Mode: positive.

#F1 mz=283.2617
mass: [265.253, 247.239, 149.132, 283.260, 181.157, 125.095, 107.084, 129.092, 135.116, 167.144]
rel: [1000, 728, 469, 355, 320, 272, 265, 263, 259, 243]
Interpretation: The ion is C18H35O2+. Class: Fatty Acyls. (p = 1.00). Eluted at 509 s.

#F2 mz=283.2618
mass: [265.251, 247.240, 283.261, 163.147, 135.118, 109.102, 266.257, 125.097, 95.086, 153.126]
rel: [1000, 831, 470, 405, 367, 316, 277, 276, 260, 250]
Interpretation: The ion is C18H35O2+. (p = 1.00). Eluted at 510 s.

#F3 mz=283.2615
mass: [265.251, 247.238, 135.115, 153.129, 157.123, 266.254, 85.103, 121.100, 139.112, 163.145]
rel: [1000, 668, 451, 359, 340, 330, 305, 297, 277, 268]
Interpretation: The ion is C18H35O2+. Class: Fatty Acyls. (p = 1.00). Eluted at 511 s.

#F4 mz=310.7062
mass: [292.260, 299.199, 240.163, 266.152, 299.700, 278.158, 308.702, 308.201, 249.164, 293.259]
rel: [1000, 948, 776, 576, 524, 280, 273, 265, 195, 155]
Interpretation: Unknown. Eluted at 513 s.

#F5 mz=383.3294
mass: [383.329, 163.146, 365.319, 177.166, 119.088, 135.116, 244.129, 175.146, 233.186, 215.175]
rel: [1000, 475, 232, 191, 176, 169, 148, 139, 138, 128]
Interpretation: The ion is C27H43O+. (p = 1.00). Eluted at 514 s.

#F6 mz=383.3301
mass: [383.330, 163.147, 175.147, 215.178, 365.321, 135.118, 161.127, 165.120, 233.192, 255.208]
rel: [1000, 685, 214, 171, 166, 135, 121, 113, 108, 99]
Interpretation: The ion is C27H43O+. (p = 0.90). Eluted at 517 s.

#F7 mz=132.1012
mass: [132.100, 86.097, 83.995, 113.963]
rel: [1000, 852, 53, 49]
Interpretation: Likely formula C6H13NO2 ([M+H]+, ion C6H14NO2+). (p = 0.90). Eluted at 517 s.
Structure candidates for C6H13NO2 [M+H]+, most likely first: Isoleucine, CCC(C)C(N)C(=O)O, p=30% | Leucine, CC(C)CC(N)C(=O)O, p=5% | other, p=65%

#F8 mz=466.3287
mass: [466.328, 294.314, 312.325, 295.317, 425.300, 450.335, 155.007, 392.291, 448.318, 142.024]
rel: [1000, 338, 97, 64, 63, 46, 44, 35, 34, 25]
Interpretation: Likely formula C23H48NO6P ([M+H]+, ion C23H49NO6P+). Class: Glycerophospholipids. (p = 0.94). Eluted at 518 s.
Structure candidates for C23H48NO6P [M+H]+, most likely first: CCCCCCCCC=CCCCCCCCCNCCOP(=O)(O)OCC(O)CO (in silico), p=9% | other, p=91%

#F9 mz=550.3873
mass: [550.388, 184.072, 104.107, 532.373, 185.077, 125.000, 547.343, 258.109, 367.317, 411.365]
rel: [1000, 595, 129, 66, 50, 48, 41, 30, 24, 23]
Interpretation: lysophosphatidylcholine; LPC 20:1; C28H56NO7P; [M+H]+. Double-bond position and branching are not determined. Eluted at 521 s.

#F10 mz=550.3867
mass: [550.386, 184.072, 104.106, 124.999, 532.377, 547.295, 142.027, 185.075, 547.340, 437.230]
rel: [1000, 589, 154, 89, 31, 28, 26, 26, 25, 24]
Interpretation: LPC 20:1, C28H56NO7P, [M+H]+; lysophosphatidylcholine by its class-specific fragments. Eluted at 522 s.

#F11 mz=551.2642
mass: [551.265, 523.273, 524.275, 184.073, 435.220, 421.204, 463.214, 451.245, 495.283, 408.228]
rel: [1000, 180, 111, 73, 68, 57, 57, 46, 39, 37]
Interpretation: No confident match or formula. Eluted at 534 s.

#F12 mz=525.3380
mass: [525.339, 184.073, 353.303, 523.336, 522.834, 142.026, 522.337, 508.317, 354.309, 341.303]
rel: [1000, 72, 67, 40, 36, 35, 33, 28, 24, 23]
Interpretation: No confident match or formula. Eluted at 538 s.

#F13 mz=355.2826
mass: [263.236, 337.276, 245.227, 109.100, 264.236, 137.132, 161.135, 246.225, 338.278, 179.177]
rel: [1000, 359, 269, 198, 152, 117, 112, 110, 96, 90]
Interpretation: Level 3: C21H38O4 | [M+H]+ | MG 18:2 or isomer. Eluted at 542 s.

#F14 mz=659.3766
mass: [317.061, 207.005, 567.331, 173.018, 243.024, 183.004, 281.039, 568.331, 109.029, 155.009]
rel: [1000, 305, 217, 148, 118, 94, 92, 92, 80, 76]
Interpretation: Unassigned. Eluted at 547 s.

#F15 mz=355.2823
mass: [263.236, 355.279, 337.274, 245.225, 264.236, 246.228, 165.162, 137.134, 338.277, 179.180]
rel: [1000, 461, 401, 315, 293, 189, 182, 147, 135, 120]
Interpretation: Level 3: C21H38O4 | [M+H]+ | MG 18:2 or isomer. Eluted at 549 s.

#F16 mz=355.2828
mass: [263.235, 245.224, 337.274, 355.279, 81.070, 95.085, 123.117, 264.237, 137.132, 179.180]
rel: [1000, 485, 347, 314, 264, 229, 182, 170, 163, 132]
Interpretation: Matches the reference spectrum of MG 18:2: C21H38O4, ion [M+H]+. Eluted at 550 s.

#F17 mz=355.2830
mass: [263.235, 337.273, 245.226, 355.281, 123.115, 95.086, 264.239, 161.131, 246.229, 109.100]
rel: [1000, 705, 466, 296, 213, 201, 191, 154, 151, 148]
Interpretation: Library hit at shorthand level: MG 18:2 | C21H38O4 | [M+H]+. Eluted at 551 s.

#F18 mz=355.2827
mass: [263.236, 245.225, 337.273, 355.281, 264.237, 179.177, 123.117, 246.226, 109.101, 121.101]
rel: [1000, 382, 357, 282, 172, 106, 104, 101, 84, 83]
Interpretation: Lipid MG 18:2 (C21H38O4, [M+H]+), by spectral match. Eluted at 552 s.

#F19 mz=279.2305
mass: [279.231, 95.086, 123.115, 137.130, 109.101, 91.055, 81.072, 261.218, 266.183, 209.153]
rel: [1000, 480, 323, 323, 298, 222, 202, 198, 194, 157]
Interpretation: The ion is C18H31O2+. (p = 1.00). Eluted at 557 s.

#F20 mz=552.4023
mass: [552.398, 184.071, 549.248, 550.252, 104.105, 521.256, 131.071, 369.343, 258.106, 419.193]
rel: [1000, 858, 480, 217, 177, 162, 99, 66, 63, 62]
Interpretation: Fragments are those of a lysophosphatidylcholine. Mass fits LPC 20:0, C28H58NO7P, as [M+H]+. The spectrum gives chain length, not branching or attachment site. Eluted at 568 s.

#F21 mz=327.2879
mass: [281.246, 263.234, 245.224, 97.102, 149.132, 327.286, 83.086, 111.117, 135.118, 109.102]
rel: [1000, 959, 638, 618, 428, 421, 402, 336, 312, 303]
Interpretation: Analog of FA 18:2 ethyl ester; mass difference +18.0106, +H2O. 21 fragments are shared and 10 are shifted. That gives C20H39O3+. The link is tentative. Eluted at 576 s.

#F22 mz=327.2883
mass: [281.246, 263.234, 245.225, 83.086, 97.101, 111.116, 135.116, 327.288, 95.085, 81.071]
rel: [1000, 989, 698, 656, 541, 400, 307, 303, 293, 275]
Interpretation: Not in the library, but it fragments like FA 18:2 ethyl ester offset by +18.0106 = +H2O. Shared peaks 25, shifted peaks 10. Ion formula C20H39O3+. Most simply water added: a hydrated form, or a less dehydrated ion of the same compound, position undetermined. The formula is firmer than the structure. Eluted at 577 s.

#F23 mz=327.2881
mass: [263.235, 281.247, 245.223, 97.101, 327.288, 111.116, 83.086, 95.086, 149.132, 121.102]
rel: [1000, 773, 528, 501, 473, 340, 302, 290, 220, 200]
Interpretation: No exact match. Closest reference: FA 18:2 ethyl ester ([M+H]+ 309.2788), shifted by +18.0106 (+H2O). 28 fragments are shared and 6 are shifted. Ion formula C20H39O3+. Most simply water added: a hydrated form, or a less dehydrated ion of the same compound, position undetermined. The scaffold is a hypothesis. Eluted at 578 s.

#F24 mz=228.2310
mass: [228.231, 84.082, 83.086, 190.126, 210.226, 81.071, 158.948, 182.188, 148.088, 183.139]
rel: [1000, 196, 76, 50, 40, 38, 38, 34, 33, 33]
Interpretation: The ion is C14H30NO+. (p = 0.95). Eluted at 581 s.
Structure candidates for C14H29NO [M+H]+, most likely first: 2-ethyl-4,4,6-trimethyl-2-pentan-2-yl-1,3-oxazinane, CCCC(C)C1(CC)NC(C)(C)CC(C)O1, p=15% | other, p=85%

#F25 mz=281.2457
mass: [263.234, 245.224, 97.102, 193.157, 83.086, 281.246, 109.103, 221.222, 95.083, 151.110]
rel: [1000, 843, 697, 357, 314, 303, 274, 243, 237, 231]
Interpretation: The ion is C18H33O2+. (p = 0.99). Eluted at 590 s.

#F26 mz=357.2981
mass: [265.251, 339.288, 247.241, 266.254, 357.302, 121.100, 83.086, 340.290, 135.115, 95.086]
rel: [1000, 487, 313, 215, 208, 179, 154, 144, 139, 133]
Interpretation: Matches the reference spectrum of MG 18:1: C21H40O4, ion [M+H]+. Double-bond position and branching are not determined. Eluted at 591 s.

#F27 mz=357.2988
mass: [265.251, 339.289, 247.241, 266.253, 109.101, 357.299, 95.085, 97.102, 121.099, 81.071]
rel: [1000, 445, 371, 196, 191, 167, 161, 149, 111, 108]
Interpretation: C21H40O4, seen as [M+H]+: MG 18:1. Eluted at 592 s.

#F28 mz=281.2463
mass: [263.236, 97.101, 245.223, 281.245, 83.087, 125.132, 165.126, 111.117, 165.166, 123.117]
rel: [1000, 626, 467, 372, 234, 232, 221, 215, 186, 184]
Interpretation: The ion is C18H33O2+. (p = 1.00). Eluted at 593 s.

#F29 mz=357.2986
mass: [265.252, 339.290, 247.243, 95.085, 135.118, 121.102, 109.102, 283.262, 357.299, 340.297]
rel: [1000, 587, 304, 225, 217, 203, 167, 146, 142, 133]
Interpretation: [M+H]+ of C21H40O4. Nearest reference: MG 18:1; the fit is partial. The chain is known only by its carbons and double bonds. Eluted at 593 s.

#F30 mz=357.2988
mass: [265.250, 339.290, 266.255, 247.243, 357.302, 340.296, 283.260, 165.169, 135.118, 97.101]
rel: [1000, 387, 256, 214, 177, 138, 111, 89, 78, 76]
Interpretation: Likely formula C21H40O4 ([M+H]+, ion C21H41O4+). (p = 0.94). Eluted at 594 s.

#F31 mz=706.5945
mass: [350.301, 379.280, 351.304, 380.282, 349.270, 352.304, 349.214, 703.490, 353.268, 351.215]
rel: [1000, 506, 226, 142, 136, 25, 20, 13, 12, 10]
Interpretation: Unknown. Eluted at 598 s.

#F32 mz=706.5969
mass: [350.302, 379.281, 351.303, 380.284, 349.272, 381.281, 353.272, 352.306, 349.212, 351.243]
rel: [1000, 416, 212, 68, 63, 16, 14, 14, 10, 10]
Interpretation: No confident match or formula. Eluted at 599 s.

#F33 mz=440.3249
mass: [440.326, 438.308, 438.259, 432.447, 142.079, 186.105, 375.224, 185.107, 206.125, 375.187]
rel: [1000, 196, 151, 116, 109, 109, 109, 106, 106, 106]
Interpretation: No annotation. Eluted at 620 s.

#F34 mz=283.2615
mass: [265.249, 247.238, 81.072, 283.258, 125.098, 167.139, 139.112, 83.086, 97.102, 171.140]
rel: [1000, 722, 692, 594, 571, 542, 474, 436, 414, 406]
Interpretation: The ion is C18H35O2+. (p = 0.98). Eluted at 632 s.

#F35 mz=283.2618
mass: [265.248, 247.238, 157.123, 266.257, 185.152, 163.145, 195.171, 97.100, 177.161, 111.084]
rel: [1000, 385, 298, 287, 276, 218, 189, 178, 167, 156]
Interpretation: The ion is C18H35O2+. (p = 0.96). Eluted at 633 s.

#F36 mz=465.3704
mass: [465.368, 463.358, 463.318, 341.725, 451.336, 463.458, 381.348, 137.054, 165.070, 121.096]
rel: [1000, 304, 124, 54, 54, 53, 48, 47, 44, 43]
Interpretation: Unknown. Eluted at 688 s.

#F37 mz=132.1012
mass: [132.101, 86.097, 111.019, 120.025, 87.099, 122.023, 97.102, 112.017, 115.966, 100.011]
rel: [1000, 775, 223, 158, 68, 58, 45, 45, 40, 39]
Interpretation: Likely formula C6H13NO2 ([M+H]+, ion C6H14NO2+). (p = 0.98). Eluted at 693 s.
Structure candidates for C6H13NO2 [M+H]+, most likely first: Leucine, CC(C)CC(N)C(=O)O, p=35% | Isoleucine, CCC(C)C(N)C(=O)O, p=10% | other, p=55%

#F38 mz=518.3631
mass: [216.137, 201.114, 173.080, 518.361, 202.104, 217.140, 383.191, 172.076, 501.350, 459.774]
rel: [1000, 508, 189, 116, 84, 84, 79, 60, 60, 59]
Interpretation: Unknown. Eluted at 705 s.

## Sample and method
Sample origin: Mus musculus
Acquired on: maXis
Antibiotics: none
Treatment: normal chow diet
Strain: C57Bl/6
Method: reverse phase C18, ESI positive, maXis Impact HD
Material: feces
Extract: ethanol-water (9:1)
Time: 6 months
Project: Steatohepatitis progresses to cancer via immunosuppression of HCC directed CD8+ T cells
